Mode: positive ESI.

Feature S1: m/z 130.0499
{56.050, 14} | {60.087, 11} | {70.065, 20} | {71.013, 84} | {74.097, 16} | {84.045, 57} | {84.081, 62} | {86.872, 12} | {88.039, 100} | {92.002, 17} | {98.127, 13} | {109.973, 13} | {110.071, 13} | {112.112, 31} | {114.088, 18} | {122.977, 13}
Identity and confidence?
The ion is C5H8NO3+. Estimated probability 0.94. tR 7.0 min. Energy setting: 53.
Peak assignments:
  m/z 56.050 C3H6N+
  m/z 71.013 C3H3O2+
  m/z 84.045 C4H6NO+
  m/z 88.039 C3H6NO2+

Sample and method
Organism or sample type: Mus musculus
Acquired on: Thermo Q Exactive Orbitrap
Preparation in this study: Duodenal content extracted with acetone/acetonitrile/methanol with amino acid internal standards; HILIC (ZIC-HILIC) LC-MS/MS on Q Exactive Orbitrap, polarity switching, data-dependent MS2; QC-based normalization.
This injection: material: duodenum intestinal content; treatment: vehicle (saline); time: 4 h after injection; sample source: Intestinal content; chromatography: HILIC; Merck SeQuant ZIC-HILIC (150 x 2.1 mm, 5 µm)
Data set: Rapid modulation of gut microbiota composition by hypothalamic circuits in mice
